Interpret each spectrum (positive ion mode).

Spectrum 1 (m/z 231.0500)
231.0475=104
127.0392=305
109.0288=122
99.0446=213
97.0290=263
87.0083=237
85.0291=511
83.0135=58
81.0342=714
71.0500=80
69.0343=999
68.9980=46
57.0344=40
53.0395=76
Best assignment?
Ion formula C9H11O7+; adduct and structure open. Collision energy 27.5.
Ranked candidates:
- 0.44 O=C(O)CC(=O)OCC1OC(O)C(O)C(O)C1O as [M+H-2H2O]+
- 0.05 O=C1CC(=O)OC2C(O)C(O)OC(CO1)C2O as [M+H-H2O]+
- 0.51 not listed
Peaks:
- m/z 53.0395 C4H5+ (C5H6O7 lost)
- m/z 57.0344 C3H5O+ (C6H6O6 lost)
- m/z 68.9980 C3HO2+ (C6H10O5 lost)
- m/z 69.0343 C4H5O+ (C5H6O6 lost)
- m/z 71.0500 C4H7O+ (C5H4O6 lost)
- m/z 81.0342 C5H5O+ (C4H6O6 lost)
- m/z 83.0135 C4H3O2+ (C5H8O5 lost)
- m/z 85.0291 C4H5O2+ (C5H6O5 lost)
- m/z 87.0083 C3H3O3+ (C6H8O4 lost)
- m/z 97.0290 C5H5O2+ (C4H6O5 lost)
- m/z 99.0446 C5H7O2+ (C4H4O5 lost)
- m/z 109.0288 C6H5O2+ (C3H6O5 lost)
- m/z 127.0392 C6H7O3+ (C3H4O4 lost)

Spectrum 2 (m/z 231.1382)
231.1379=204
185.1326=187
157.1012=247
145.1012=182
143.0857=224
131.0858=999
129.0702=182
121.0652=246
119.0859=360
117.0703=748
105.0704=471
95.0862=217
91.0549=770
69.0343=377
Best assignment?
Ion formula C15H19O2+; adduct and structure open. Collision energy 27.5.
Peaks:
- m/z 69.0343 C4H5O+ (C11H14O lost)
- m/z 91.0549 C7H7+ (C8H12O2 lost)
- m/z 95.0862 C7H11+ (C8H8O2 lost)
- m/z 105.0704 C8H9+ (C7H10O2 lost)
- m/z 117.0703 C9H9+ (C6H10O2 lost)
- m/z 119.0859 C9H11+ (C6H8O2 lost)
- m/z 121.0652 C8H9O+ (C7H10O lost)
- m/z 129.0702 C10H9+ (C5H10O2 lost)
- m/z 131.0858 C10H11+ (C5H8O2 lost)
- m/z 143.0857 C11H11+ (C4H8O2 lost)
- m/z 145.1012 C11H13+ (C4H6O2 lost)
- m/z 157.1012 C12H13+ (C3H6O2 lost)
- m/z 185.1326 C14H17+ (CH2O2 lost)
- m/z 231.1379 C15H19O2+ (precursor)

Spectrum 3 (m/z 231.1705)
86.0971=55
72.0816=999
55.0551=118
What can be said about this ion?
C11H23N2O3+; most likely C11H22N2O3 as [M+H]+. No structure assigned. Collision energy 27.5.
Ranked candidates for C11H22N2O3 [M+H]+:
- 0.08 Valylleucine, CC(C)CC(NC(=O)C(N)C(C)C)C(=O)O
- 0.05 ValylIsoleucine, CCC(C)C(NC(=O)C(N)C(C)C)C(=O)O
- 0.87 not listed
Peaks:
- m/z 55.0551 C4H7+ (C7H16N2O3 lost)
- m/z 72.0816 C4H10N+ (C7H13NO3 lost)
- m/z 86.0971 C5H12N+ (C6H11NO3 lost)

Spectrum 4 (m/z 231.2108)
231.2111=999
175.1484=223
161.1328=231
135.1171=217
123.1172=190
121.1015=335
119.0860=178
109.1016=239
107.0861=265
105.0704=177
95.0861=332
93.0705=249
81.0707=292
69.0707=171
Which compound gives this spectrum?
Ion formula C17H27+; adduct and structure open. Collision energy 27.5.
Ranked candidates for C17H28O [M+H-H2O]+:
- 0.11 OC1(C2CCC3CCCCC3C2)C2CCCCC21
- 0.05 8-(cyclohepten-1-yl)spiro[4.5]decan-8-ol, OC1(C2=CCCCCC2)CCC2(CCCC2)CC1
- 0.04 di(cycloocten-1-yl)methanol, OC(C1=CCCCCCC1)C1=CCCCCCC1
- 0.80 not listed
Peaks:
- m/z 69.0707 C5H9+ (C12H18 lost)
- m/z 81.0707 C6H9+ (C11H18 lost)
- m/z 93.0705 C7H9+ (C10H18 lost)
- m/z 95.0861 C7H11+ (C10H16 lost)
- m/z 105.0704 C8H9+ (C9H18 lost)
- m/z 107.0861 C8H11+ (C9H16 lost)
- m/z 109.1016 C8H13+ (C9H14 lost)
- m/z 119.0860 C9H11+ (C8H16 lost)
- m/z 121.1015 C9H13+ (C8H14 lost)
- m/z 123.1172 C9H15+ (C8H12 lost)
- m/z 135.1171 C10H15+ (C7H12 lost)
- m/z 161.1328 C12H17+ (C5H10 lost)
- m/z 175.1484 C13H19+ (C4H8 lost)
- m/z 231.2111 C17H27+ (precursor)

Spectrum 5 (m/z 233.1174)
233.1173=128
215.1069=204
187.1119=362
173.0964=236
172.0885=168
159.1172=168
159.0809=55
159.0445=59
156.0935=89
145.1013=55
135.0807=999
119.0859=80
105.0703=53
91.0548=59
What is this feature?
Ion formula C14H17O3+; adduct and structure open. Collision energy 27.5.
Peaks:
- m/z 91.0548 C7H7+ (C7H10O3 lost)
- m/z 105.0703 C8H9+ (C6H8O3 lost)
- m/z 119.0859 C9H11+ (C5H6O3 lost)
- m/z 135.0807 C9H11O+ (C5H6O2 lost)
- m/z 145.1013 C11H13+ (C3H4O3 lost)
- m/z 159.0445 C10H7O2+ (C4H10O lost)
- m/z 159.0809 C11H11O+ (C3H6O2 lost)
- m/z 159.1172 C12H15+ (C2H2O3 lost)
- m/z 172.0885 C12H12O+•
- m/z 173.0964 C12H13O+ (C2H4O2 lost)
- m/z 187.1119 C13H15O+ (CH2O2 lost)
- m/z 215.1069 C14H15O2+ (H2O lost)
- m/z 233.1173 C14H17O3+ (precursor)

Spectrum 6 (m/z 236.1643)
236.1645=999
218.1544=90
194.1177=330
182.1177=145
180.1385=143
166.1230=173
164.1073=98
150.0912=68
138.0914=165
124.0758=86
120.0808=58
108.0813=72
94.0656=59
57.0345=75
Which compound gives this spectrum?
Ion formula C14H22NO2+; adduct and structure open. Collision energy 27.5.
Peaks:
- m/z 57.0345 C3H5O+ (C11H17NO lost)
- m/z 94.0656 C6H8N+ (C8H14O2 lost)
- m/z 108.0813 C7H10N+ (C7H12O2 lost)
- m/z 120.0808 C8H10N+ (C6H12O2 lost)
- m/z 124.0758 C7H10NO+ (C7H12O lost)
- m/z 138.0914 C8H12NO+ (C6H10O lost)
- m/z 150.0912 C9H12NO+ (C5H10O lost)
- m/z 164.1073 C10H14NO+ (C4H8O lost)
- m/z 166.1230 C10H16NO+ (C4H6O lost)
- m/z 180.1385 C11H18NO+ (C3H4O lost)
- m/z 182.1177 C10H16NO2+ (C4H6 lost)
- m/z 194.1177 C11H16NO2+ (C3H6 lost)
- m/z 218.1544 C14H20NO+ (H2O lost)
- m/z 236.1645 C14H22NO2+ (precursor)

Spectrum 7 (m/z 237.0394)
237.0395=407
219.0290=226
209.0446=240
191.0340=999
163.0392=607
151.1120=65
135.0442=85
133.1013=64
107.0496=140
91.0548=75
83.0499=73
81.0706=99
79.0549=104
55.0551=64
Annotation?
C11H9O6+; most likely C11H8O6 as [M+H]+. No structure assigned. Collision energy 27.5.
Peaks:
- m/z 91.0548 C7H7+ (C4H2O6 lost)
- m/z 107.0496 C7H7O+ (C4H2O5 lost)
- m/z 135.0442 C8H7O2+ (C3H2O4 lost)
- m/z 163.0392 C9H7O3+ (C2H2O3 lost)
- m/z 191.0340 C10H7O4+ (CH2O2 lost)
- m/z 209.0446 C10H9O5+ (CO lost)
- m/z 219.0290 C11H7O5+ (H2O lost)
- m/z 237.0395 C11H9O6+ (precursor)

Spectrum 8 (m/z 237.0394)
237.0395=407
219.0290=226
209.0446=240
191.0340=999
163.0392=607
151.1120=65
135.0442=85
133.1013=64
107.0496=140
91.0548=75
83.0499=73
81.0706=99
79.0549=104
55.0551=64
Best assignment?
C11H9O6+; most likely C11H8O6 as [M+H]+. No structure assigned. Collision energy 27.5.
Peaks:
- m/z 91.0548 C7H7+ (C4H2O6 lost)
- m/z 107.0496 C7H7O+ (C4H2O5 lost)
- m/z 135.0442 C8H7O2+ (C3H2O4 lost)
- m/z 163.0392 C9H7O3+ (C2H2O3 lost)
- m/z 191.0340 C10H7O4+ (CH2O2 lost)
- m/z 209.0446 C10H9O5+ (CO lost)
- m/z 219.0290 C11H7O5+ (H2O lost)
- m/z 237.0395 C11H9O6+ (precursor)

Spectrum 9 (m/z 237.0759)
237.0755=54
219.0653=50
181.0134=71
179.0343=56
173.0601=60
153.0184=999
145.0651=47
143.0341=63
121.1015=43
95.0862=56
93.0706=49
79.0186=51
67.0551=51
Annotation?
Ion formula C12H13O5+; adduct and structure open. Collision energy 27.5.
Peaks:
- m/z 67.0551 C5H7+ (C7H6O5 lost)
- m/z 79.0186 C5H3O+ (C7H10O4 lost)
- m/z 93.0706 C7H9+ (C5H4O5 lost)
- m/z 121.1015 C9H13+ (C3O5 lost)
- m/z 143.0341 C6H7O4+ (C6H6O lost)
- m/z 145.0651 C10H9O+ (C2H4O4 lost)
- m/z 153.0184 C7H5O4+ (C5H8O lost)
- m/z 173.0601 C11H9O2+ (CH2O2 + H2O lost)
- m/z 179.0343 C9H7O4+ (C3H6O lost)
- m/z 181.0134 C8H5O5+ (C4H8 lost)
- m/z 219.0653 C12H11O4+ (H2O lost)
- m/z 237.0755 C12H13O5+ (precursor)

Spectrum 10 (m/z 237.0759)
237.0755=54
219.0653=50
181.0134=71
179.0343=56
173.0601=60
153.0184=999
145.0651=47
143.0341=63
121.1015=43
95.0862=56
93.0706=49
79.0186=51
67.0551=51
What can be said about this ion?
Ion formula C12H13O5+; adduct and structure open. Class: Benzene and substituted derivatives. Collision energy 27.5.
Peaks:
- m/z 67.0551 C5H7+ (C7H6O5 lost)
- m/z 79.0186 C5H3O+ (C7H10O4 lost)
- m/z 93.0706 C7H9+ (C5H4O5 lost)
- m/z 121.1015 C9H13+ (C3O5 lost)
- m/z 143.0341 C6H7O4+ (C6H6O lost)
- m/z 145.0651 C10H9O+ (C2H4O4 lost)
- m/z 153.0184 C7H5O4+ (C5H8O lost)
- m/z 173.0601 C11H9O2+ (CH2O2 + H2O lost)
- m/z 179.0343 C9H7O4+ (C3H6O lost)
- m/z 181.0134 C8H5O5+ (C4H8 lost)
- m/z 219.0653 C12H11O4+ (H2O lost)
- m/z 237.0755 C12H13O5+ (precursor)

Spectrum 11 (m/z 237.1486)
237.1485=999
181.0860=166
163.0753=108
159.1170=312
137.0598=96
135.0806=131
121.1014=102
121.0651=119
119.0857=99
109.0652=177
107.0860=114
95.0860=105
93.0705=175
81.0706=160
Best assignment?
Level 3: related to the [M+H]+ ion of Jasmonic acid, CCC=CCC1C(=O)CCC1CC(=O)O, with +C2H2 (+26.0157 Da). 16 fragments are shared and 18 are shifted. Formula C14H20O3, [M+H]+. Treat the relationship as a lead only. Collision energy 27.5.
Peaks:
- m/z 81.0706 C6H9+ (C8H12O3 lost)
- m/z 93.0705 C7H9+ (C7H12O3 lost)
- m/z 95.0860 C7H11+ (C7H10O3 lost)
- m/z 107.0860 C8H11+ (C6H10O3 lost)
- m/z 109.0652 C7H9O+ (C7H12O2 lost)
- m/z 119.0857 C9H11+ (C5H10O3 lost)
- m/z 121.0651 C8H9O+ (C6H12O2 lost)
- m/z 121.1014 C9H13+ (C5H8O3 lost)
- m/z 135.0806 C9H11O+ (C5H10O2 lost)
- m/z 137.0598 C8H9O2+ (C6H12O lost)
- m/z 159.1170 C12H15+ (C2H6O3 lost)
- m/z 163.0753 C10H11O2+ (C4H10O lost)
- m/z 181.0860 C10H13O3+ (C4H8 lost)
- m/z 237.1485 C14H21O3+ (precursor)

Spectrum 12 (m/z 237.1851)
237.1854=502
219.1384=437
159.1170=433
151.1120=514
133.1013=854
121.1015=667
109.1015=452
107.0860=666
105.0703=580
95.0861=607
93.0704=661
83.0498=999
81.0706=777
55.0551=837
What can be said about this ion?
Ion formula C15H25O2+; adduct and structure open. Collision energy 27.5.
Peaks:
- m/z 55.0551 C4H7+ (C11H18O2 lost)
- m/z 81.0706 C6H9+ (C9H16O2 lost)
- m/z 83.0498 C5H7O+ (C10H18O lost)
- m/z 93.0704 C7H9+ (C8H16O2 lost)
- m/z 95.0861 C7H11+ (C8H14O2 lost)
- m/z 105.0703 C8H9+ (C7H16O2 lost)
- m/z 107.0860 C8H11+ (C7H14O2 lost)
- m/z 109.1015 C8H13+ (C7H12O2 lost)
- m/z 121.1015 C9H13+ (C6H12O2 lost)
- m/z 133.1013 C10H13+ (C5H12O2 lost)
- m/z 151.1120 C10H15O+ (C5H10O lost)
- m/z 159.1170 C12H15+ (C3H10O2 lost)
- m/z 237.1854 C15H25O2+ (precursor)

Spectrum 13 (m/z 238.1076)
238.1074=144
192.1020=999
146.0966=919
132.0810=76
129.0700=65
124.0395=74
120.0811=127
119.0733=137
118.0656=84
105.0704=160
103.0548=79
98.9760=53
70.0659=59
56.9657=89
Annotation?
C12H15NO4, [M+H]+: CC(NC(Cc1ccccc1)C(=O)O)C(=O)O or an isomer (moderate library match). Collision energy 27.5.
Peaks:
- m/z 103.0548 C8H7+ (C4H9NO4 lost)
- m/z 105.0704 C8H9+ (C4H7NO4 lost)
- m/z 118.0656 C8H8N+ (C4H8O4 lost)
- m/z 119.0733 C8H9N+•
- m/z 120.0811 C8H10N+ (C4H6O4 lost)
- m/z 146.0966 C10H12N+ (C2H4O4 lost)
- m/z 192.1020 C11H14NO2+ (CH2O2 lost)
- m/z 238.1074 C12H16NO4+ (precursor)

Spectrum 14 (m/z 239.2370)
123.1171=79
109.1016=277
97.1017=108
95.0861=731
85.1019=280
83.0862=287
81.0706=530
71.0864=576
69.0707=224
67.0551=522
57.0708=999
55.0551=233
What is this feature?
Ion formula C16H31O+; adduct and structure open. Collision energy 27.5.
Peaks:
- m/z 55.0551 C4H7+ (C12H24O lost)
- m/z 57.0708 C4H9+ (C12H22O lost)
- m/z 67.0551 C5H7+ (C11H24O lost)
- m/z 69.0707 C5H9+ (C11H22O lost)
- m/z 71.0864 C5H11+ (C11H20O lost)
- m/z 81.0706 C6H9+ (C10H22O lost)
- m/z 83.0862 C6H11+ (C10H20O lost)
- m/z 85.1019 C6H13+ (C10H18O lost)
- m/z 95.0861 C7H11+ (C9H20O lost)
- m/z 97.1017 C7H13+ (C9H18O lost)
- m/z 109.1016 C8H13+ (C8H18O lost)
- m/z 123.1171 C9H15+ (C7H16O lost)

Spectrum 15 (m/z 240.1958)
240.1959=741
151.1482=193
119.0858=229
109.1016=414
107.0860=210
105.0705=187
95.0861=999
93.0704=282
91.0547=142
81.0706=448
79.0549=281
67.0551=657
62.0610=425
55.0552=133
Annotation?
Level 3: NAE 12:2 | C14H25NO2 | [M+H]+. Collision energy 27.5.
Peaks:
- m/z 55.0552 C4H7+ (C10H19NO2 lost)
- m/z 62.0610 C2H8NO+ (C12H18O lost)
- m/z 67.0551 C5H7+ (C9H19NO2 lost)
- m/z 79.0549 C6H7+ (C8H19NO2 lost)
- m/z 81.0706 C6H9+ (C8H17NO2 lost)
- m/z 91.0547 C7H7+ (C7H19NO2 lost)
- m/z 93.0704 C7H9+ (C7H17NO2 lost)
- m/z 95.0861 C7H11+ (C7H15NO2 lost)
- m/z 105.0705 C8H9+ (C6H17NO2 lost)
- m/z 107.0860 C8H11+ (C6H15NO2 lost)
- m/z 109.1016 C8H13+ (C6H13NO2 lost)
- m/z 119.0858 C9H11+ (C5H15NO2 lost)
- m/z 151.1482 C11H19+ (C3H7NO2 lost)
- m/z 240.1959 C14H26NO2+ (precursor)

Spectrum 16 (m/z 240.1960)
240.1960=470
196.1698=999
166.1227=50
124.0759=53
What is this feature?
Ion formula C14H26NO2+; adduct and structure open. Collision energy 27.5.
Peaks:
- m/z 124.0759 C7H10NO+ (C7H16O lost)
- m/z 166.1227 C10H16NO+ (C4H10O lost)
- m/z 196.1698 C12H22NO+ (C2H4O lost)
- m/z 240.1960 C14H26NO2+ (precursor)

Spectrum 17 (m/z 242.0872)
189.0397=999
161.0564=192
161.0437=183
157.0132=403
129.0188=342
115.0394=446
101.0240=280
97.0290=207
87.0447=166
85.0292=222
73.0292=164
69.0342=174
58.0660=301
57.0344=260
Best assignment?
Ion formula C7H16NO8+; adduct and structure open. Collision energy 27.5.
Peaks:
- m/z 57.0344 C3H5O+ (C4H11NO7 lost)
- m/z 69.0342 C4H5O+ (C3H11NO7 lost)
- m/z 73.0292 C3H5O2+ (C4H11NO6 lost)
- m/z 85.0292 C4H5O2+ (C3H11NO6 lost)
- m/z 87.0447 C4H7O2+ (C3H9NO6 lost)
- m/z 97.0290 C5H5O2+ (C2H11NO6 lost)
- m/z 101.0240 C4H5O3+ (C3H11NO5 lost)
- m/z 115.0394 C5H7O3+ (C2H9NO5 lost)
- m/z 129.0188 C5H5O4+ (C2H11NO4 lost)
- m/z 157.0132 C6H5O5+ (CH11NO3 lost)
- m/z 161.0437 C6H9O5+ (CH7NO3 lost)
- m/z 189.0397 C7H9O6+ (2 H2O + NH3 lost)

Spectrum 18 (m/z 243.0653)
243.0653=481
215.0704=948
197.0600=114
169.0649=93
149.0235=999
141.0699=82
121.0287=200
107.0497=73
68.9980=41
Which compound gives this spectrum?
C14H11O4+; most likely C14H10O4 as [M+H]+. No structure assigned. Collision energy 27.5.
Ranked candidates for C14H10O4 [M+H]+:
- 0.22 6-hydroxy-3-(4-hydroxyphenyl)-3H-1-benzofuran-2-one, O=C1Oc2cc(O)ccc2C1c1ccc(O)cc1
- 0.78 not listed
Peaks:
- m/z 68.9980 C3HO2+ (C11H10O2 lost)
- m/z 107.0497 C7H7O+ (C7H4O3 lost)
- m/z 121.0287 C7H5O2+ (C7H6O2 lost)
- m/z 141.0699 C11H9+ (C3H2O4 lost)
- m/z 149.0235 C8H5O3+ (C6H6O lost)
- m/z 169.0649 C12H9O+ (C2H2O3 lost)
- m/z 197.0600 C13H9O2+ (CH2O2 lost)
- m/z 215.0704 C13H11O3+ (CO lost)
- m/z 243.0653 C14H11O4+ (precursor)

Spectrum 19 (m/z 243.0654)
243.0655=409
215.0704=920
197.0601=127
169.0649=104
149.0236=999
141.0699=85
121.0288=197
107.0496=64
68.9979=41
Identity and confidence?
C14H11O4+; most likely C14H10O4 as [M+H]+. No structure assigned. Collision energy 27.5.
Ranked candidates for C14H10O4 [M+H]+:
- 0.22 6-hydroxy-3-(4-hydroxyphenyl)-3H-1-benzofuran-2-one, O=C1Oc2cc(O)ccc2C1c1ccc(O)cc1
- 0.78 not listed
Peaks:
- m/z 68.9979 C3HO2+ (C11H10O2 lost)
- m/z 107.0496 C7H7O+ (C7H4O3 lost)
- m/z 121.0288 C7H5O2+ (C7H6O2 lost)
- m/z 141.0699 C11H9+ (C3H2O4 lost)
- m/z 149.0236 C8H5O3+ (C6H6O lost)
- m/z 169.0649 C12H9O+ (C2H2O3 lost)
- m/z 197.0601 C13H9O2+ (CH2O2 lost)
- m/z 215.0704 C13H11O3+ (CO lost)
- m/z 243.0655 C14H11O4+ (precursor)

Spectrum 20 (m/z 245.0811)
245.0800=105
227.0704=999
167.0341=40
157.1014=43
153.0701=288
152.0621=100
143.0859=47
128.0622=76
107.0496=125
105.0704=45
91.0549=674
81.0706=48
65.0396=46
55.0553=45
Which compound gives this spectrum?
C14H13O4+; most likely C14H12O4 as [M+H]+. No structure assigned. Class: Benzene and substituted derivatives. Collision energy 27.5.
Peaks:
- m/z 55.0553 C4H7+ (C10H6O4 lost)
- m/z 65.0396 C5H5+ (C9H8O4 lost)
- m/z 81.0706 C6H9+ (C8H4O4 lost)
- m/z 91.0549 C7H7+ (C7H6O4 lost)
- m/z 105.0704 C8H9+ (C6H4O4 lost)
- m/z 107.0496 C7H7O+ (C7H6O3 lost)
- m/z 143.0859 C11H11+ (C3H2O4 lost)
- m/z 152.0621 C12H8+•
- m/z 153.0701 C12H9+ (C2H4O4 lost)
- m/z 157.1014 C12H13+ (C2O4 lost)
- m/z 167.0341 C8H7O4+ (C6H6 lost)
- m/z 227.0704 C14H11O3+ (H2O lost)
- m/z 245.0800 C14H13O4+ (precursor)

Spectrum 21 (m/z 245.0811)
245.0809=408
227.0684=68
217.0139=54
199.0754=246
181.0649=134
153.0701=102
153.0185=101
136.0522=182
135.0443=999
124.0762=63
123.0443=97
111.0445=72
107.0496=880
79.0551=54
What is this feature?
piceatannol, C14H12O4, [M+H]+, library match (level 2). SMILES Oc1cc(O)cc(C=Cc2ccc(O)c(O)c2)c1 Stereochemistry is not determined. Collision energy 27.5.
Peaks:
- m/z 79.0551 C6H7+ (C8H6O4 lost)
- m/z 107.0496 C7H7O+ (C7H6O3 lost)
- m/z 111.0445 C6H7O2+ (C8H6O2 lost)
- m/z 123.0443 C7H7O2+ (C7H6O2 lost)
- m/z 135.0443 C8H7O2+ (C6H6O2 lost)
- m/z 136.0522 C8H8O2+•
- m/z 153.0701 C12H9+ (C2H4O4 lost)
- m/z 181.0649 C13H9O+ (CH2O2 + H2O lost)
- m/z 199.0754 C13H11O2+ (CH2O2 lost)
- m/z 245.0809 C14H13O4+ (precursor)

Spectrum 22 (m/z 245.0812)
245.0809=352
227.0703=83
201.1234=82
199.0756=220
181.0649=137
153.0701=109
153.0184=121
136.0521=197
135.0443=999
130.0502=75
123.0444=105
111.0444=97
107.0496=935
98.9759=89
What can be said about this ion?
C14H13O4+; most likely C14H12O4 as [M+H]+. No structure assigned. Collision energy 27.5.
Ranked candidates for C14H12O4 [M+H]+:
- 0.15 Oxyresveratrol, Oc1cc(O)cc(C=Cc2ccc(O)cc2O)c1
- 0.11 piceatannol, Oc1cc(O)cc(C=Cc2ccc(O)c(O)c2)c1
- 0.04 Gnetol, Oc1cc(O)cc(C=Cc2c(O)cccc2O)c1
- 0.03 5-[(E)-2-(3,5-dihydroxyphenyl)ethenyl]benzene-1,3-diol, Oc1cc(O)cc(C=Cc2cc(O)cc(O)c2)c1
- 0.67 not listed
Peaks:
- m/z 107.0496 C7H7O+ (C7H6O3 lost)
- m/z 111.0444 C6H7O2+ (C8H6O2 lost)
- m/z 123.0444 C7H7O2+ (C7H6O2 lost)
- m/z 135.0443 C8H7O2+ (C6H6O2 lost)
- m/z 136.0521 C8H8O2+•
- m/z 153.0184 C7H5O4+ (C7H8 lost)
- m/z 153.0701 C12H9+ (C2H4O4 lost)
- m/z 181.0649 C13H9O+ (CH2O2 + H2O lost)
- m/z 199.0756 C13H11O2+ (CH2O2 lost)
- m/z 227.0703 C14H11O3+ (H2O lost)
- m/z 245.0809 C14H13O4+ (precursor)

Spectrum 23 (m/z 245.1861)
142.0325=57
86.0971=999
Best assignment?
C12H25N2O3+; most likely C12H24N2O3 as [M+H]+. No structure assigned. Collision energy 27.5.
Ranked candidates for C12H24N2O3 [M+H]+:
- 0.28 Leucylleucine, CC(C)CC(N)C(=O)NC(CC(C)C)C(=O)O
- 0.04 H-Leu-Ile-OH, CCC(C)C(NC(=O)C(N)CC(C)C)C(=O)O
- 0.68 not listed
Peaks:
- m/z 86.0971 C5H12N+ (C7H13NO3 lost)

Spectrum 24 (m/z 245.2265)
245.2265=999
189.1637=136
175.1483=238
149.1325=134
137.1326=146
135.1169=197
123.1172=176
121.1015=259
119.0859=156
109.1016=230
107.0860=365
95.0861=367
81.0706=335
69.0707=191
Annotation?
Ion formula C18H29+; adduct and structure open. Collision energy 27.5.
Peaks:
- m/z 69.0707 C5H9+ (C13H20 lost)
- m/z 81.0706 C6H9+ (C12H20 lost)
- m/z 95.0861 C7H11+ (C11H18 lost)
- m/z 107.0860 C8H11+ (C10H18 lost)
- m/z 109.1016 C8H13+ (C10H16 lost)
- m/z 119.0859 C9H11+ (C9H18 lost)
- m/z 121.1015 C9H13+ (C9H16 lost)
- m/z 123.1172 C9H15+ (C9H14 lost)
- m/z 135.1169 C10H15+ (C8H14 lost)
- m/z 137.1326 C10H17+ (C8H12 lost)
- m/z 149.1325 C11H17+ (C7H12 lost)
- m/z 175.1483 C13H19+ (C5H10 lost)
- m/z 189.1637 C14H21+ (C4H8 lost)
- m/z 245.2265 C18H29+ (precursor)

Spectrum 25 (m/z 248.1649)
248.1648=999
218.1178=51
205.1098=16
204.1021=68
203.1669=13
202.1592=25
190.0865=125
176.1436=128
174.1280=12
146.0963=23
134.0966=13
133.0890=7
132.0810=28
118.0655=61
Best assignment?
C15H22NO2+; most likely C15H21NO2 as [M+H]+. No structure assigned. Collision energy 27.5.
Peaks:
- m/z 118.0655 C8H8N+ (C7H14O2 lost)
- m/z 132.0810 C9H10N+ (C6H12O2 lost)
- m/z 134.0966 C9H12N+ (C6H10O2 lost)
- m/z 146.0963 C10H12N+ (C5H10O2 lost)
- m/z 174.1280 C12H16N+ (C3H6O2 lost)
- m/z 176.1436 C12H18N+ (C3H4O2 lost)
- m/z 190.0865 C11H12NO2+ (C4H10 lost)
- m/z 202.1592 C14H20N+ (CH2O2 lost)
- m/z 203.1669 C14H21N+•
- m/z 204.1021 C12H14NO2+ (C3H8 lost)
- m/z 205.1098 C12H15NO2+•
- m/z 218.1178 C13H16NO2+ (C2H6 lost)
- m/z 248.1648 C15H22NO2+ (precursor)

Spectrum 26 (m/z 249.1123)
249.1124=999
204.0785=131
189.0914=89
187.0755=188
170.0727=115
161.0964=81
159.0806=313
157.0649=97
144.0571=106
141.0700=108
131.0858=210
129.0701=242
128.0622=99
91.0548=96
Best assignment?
Ion formula C14H17O4+; adduct and structure open. Collision energy 27.5.
Peaks:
- m/z 91.0548 C7H7+ (C7H10O4 lost)
- m/z 128.0622 C10H8+•
- m/z 129.0701 C10H9+ (C4H8O4 lost)
- m/z 131.0858 C10H11+ (C4H6O4 lost)
- m/z 141.0700 C11H9+ (C3H8O4 lost)
- m/z 144.0571 C10H8O+•
- m/z 157.0649 C11H9O+ (C3H8O3 lost)
- m/z 159.0806 C11H11O+ (C3H6O3 lost)
- m/z 161.0964 C11H13O+ (C3H4O3 lost)
- m/z 170.0727 C12H10O+•
- m/z 187.0755 C12H11O2+ (C2H6O2 lost)
- m/z 189.0914 C12H13O2+ (C2H4O2 lost)
- m/z 204.0785 C12H12O3+•
- m/z 249.1124 C14H17O4+ (precursor)

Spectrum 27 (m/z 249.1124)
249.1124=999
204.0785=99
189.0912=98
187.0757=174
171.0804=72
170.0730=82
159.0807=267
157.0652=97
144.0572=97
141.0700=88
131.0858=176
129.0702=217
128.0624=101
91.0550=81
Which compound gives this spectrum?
Ion formula C14H17O4+; adduct and structure open. Collision energy 27.5.
Peaks:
- m/z 91.0550 C7H7+ (C7H10O4 lost)
- m/z 128.0624 C10H8+•
- m/z 129.0702 C10H9+ (C4H8O4 lost)
- m/z 131.0858 C10H11+ (C4H6O4 lost)
- m/z 141.0700 C11H9+ (C3H8O4 lost)
- m/z 144.0572 C10H8O+•
- m/z 157.0652 C11H9O+ (C3H8O3 lost)
- m/z 159.0807 C11H11O+ (C3H6O3 lost)
- m/z 170.0730 C12H10O+•
- m/z 171.0804 C12H11O+ (C2H6O3 lost)
- m/z 187.0757 C12H11O2+ (C2H6O2 lost)
- m/z 189.0912 C12H13O2+ (C2H4O2 lost)
- m/z 204.0785 C12H12O3+•
- m/z 249.1124 C14H17O4+ (precursor)

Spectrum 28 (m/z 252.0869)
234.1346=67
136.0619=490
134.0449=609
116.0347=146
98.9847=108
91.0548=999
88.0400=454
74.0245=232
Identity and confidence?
[M+H]+, C12H13NO5, O=C(Cc1ccccc1)NC(CC(=O)O)C(=O)O, Phenylacetylaspartic acid [level 2]. Collision energy 27.5.
Peaks:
- m/z 74.0245 C2H4NO2+ (C10H10O3 lost)
- m/z 88.0400 C3H6NO2+ (C9H8O3 lost)
- m/z 91.0548 C7H7+ benzyl/tropylium
- m/z 116.0347 C4H6NO3+ (C8H8O2 lost)
- m/z 134.0449 C4H8NO4+ (*NC(CC(=O)O)C(=O)O)

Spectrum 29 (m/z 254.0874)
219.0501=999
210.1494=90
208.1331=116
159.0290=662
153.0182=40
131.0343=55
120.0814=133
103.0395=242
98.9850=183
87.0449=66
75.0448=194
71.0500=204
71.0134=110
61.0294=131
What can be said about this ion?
C8H16NO8+; most likely C8H12O8 as [M+NH4]+. No structure assigned. Collision energy 27.5.
Ranked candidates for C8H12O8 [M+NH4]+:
- 0.13 COC(=O)C(O)C(O)(C(=O)OC)C(=O)OC (in silico)
- 0.09 COC(=O)C(O)C(O)(CC(=O)O)C(=O)OC
- 0.78 not listed
Peaks:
- m/z 61.0294 C2H5O2+ (C6H11NO6 lost)
- m/z 71.0134 C3H3O2+ (C5H13NO6 lost)
- m/z 71.0500 C4H7O+ (C4H9NO7 lost)
- m/z 75.0448 C3H7O2+ (C5H9NO6 lost)
- m/z 87.0449 C4H7O2+ (C4H9NO6 lost)
- m/z 103.0395 C4H7O3+ (C4H9NO5 lost)
- m/z 131.0343 C5H7O4+ (C3H9NO4 lost)
- m/z 153.0182 C7H5O4+ (CH11NO4 lost)
- m/z 159.0290 C6H7O5+ (C2H9NO3 lost)
- m/z 219.0501 C8H11O7+ (H2O + NH3 lost)

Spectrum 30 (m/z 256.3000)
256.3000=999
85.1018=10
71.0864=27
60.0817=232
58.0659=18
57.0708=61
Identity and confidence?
[M]+ of C17H38N: Trimethyltetradecylammonium, CCCCCCCCCCCCCC[N+](C)(C)C, or an isomer much like it. Collision energy 27.5.
Ranked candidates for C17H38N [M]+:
- 0.94 Trimethyltetradecylammonium, CCCCCCCCCCCCCC[N+](C)(C)C
- 0.06 not listed
Peaks:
- m/z 57.0708 C4H9+ (C13H29N lost)
- m/z 58.0659 C3H8N+ (C14H30 lost)
- m/z 60.0817 C3H10N+ (C14H28 lost)
- m/z 71.0864 C5H11+ (C12H27N lost)
- m/z 85.1018 C6H13+ (C11H25N lost)
- m/z 256.3000 C17H38N+ (precursor)

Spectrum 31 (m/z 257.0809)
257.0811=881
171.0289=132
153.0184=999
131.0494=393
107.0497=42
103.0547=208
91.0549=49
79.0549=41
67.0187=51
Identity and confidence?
C15H12O4, seen as [M+H]+. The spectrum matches Pinocembrin, O=C1CC(c2ccccc2)Oc2cc(O)cc(O)c21 (MSI level 2). Collision energy 27.5.
Peaks:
- m/z 67.0187 C4H3O+ (C11H10O3 lost)
- m/z 79.0549 C6H7+ (*c1ccccc1)
- m/z 91.0549 C7H7+ benzyl/tropylium
- m/z 103.0547 C8H7+ (C7H6O4 lost)
- m/z 107.0497 C7H7O+ (C8H6O3 lost)
- m/z 131.0494 C9H7O+ (C6H6O3 lost)
- m/z 153.0184 C7H5O4+ (C8H8 lost)
- m/z 257.0811 C15H13O4+ (precursor)

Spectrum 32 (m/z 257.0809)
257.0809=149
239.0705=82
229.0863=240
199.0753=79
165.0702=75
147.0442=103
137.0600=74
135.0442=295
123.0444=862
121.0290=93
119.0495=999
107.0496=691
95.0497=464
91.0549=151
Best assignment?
C15H13O4+; most likely C15H12O4 as [M+H]+. No structure assigned. Collision energy 27.5.
Ranked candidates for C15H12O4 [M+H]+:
- 0.08 Dihydrodaidzein, O=C1c2ccc(O)cc2OCC1c1ccc(O)cc1
- 0.03 7-hydroxy-3-(4-hydroxyphenyl)-3,4-dihydrochromen-2-one, O=C1Oc2cc(O)ccc2CC1c1ccc(O)cc1
- 0.89 not listed
Peaks:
- m/z 91.0549 C7H7+ (C8H6O4 lost)
- m/z 95.0497 C6H7O+ (C9H6O3 lost)
- m/z 107.0496 C7H7O+ (C8H6O3 lost)
- m/z 119.0495 C8H7O+ (C7H6O3 lost)
- m/z 121.0290 C7H5O2+ (C8H8O2 lost)
- m/z 123.0444 C7H7O2+ (C8H6O2 lost)
- m/z 135.0442 C8H7O2+ (C7H6O2 lost)
- m/z 137.0600 C8H9O2+ (C7H4O2 lost)
- m/z 147.0442 C9H7O2+ (C6H6O2 lost)
- m/z 165.0702 C13H9+ (C2H4O4 lost)
- m/z 199.0753 C13H11O2+ (C2H2O2 lost)
- m/z 229.0863 C14H13O3+ (CO lost)
- m/z 239.0705 C15H11O3+ (H2O lost)
- m/z 257.0809 C15H13O4+ (precursor)

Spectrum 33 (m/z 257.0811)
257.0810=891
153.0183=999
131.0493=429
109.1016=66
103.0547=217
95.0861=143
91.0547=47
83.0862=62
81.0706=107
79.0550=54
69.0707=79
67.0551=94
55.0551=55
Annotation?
C15H13O4+; most likely C15H12O4 as [M+H]+. No structure assigned. Collision energy 27.5.
Ranked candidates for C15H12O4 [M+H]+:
- 0.47 Pinocembrin, O=C1CC(c2ccccc2)Oc2cc(O)cc(O)c21
- 0.08 Pinocembrin chalcone, O=C(C=Cc1ccccc1)c1c(O)cc(O)cc1O
- 0.45 not listed
Peaks:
- m/z 55.0551 C4H7+
- m/z 67.0551 C5H7+ (C10H6O4 lost)
- m/z 79.0550 C6H7+ (C9H6O4 lost)
- m/z 91.0547 C7H7+ (C8H6O4 lost)
- m/z 103.0547 C8H7+ (C7H6O4 lost)
- m/z 131.0493 C9H7O+ (C6H6O3 lost)
- m/z 153.0183 C7H5O4+ (C8H8 lost)
- m/z 257.0810 C15H13O4+ (precursor)

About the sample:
Species named by the depositors: Toxicodendron succedaneum
Acquired on: Q Exactive
Data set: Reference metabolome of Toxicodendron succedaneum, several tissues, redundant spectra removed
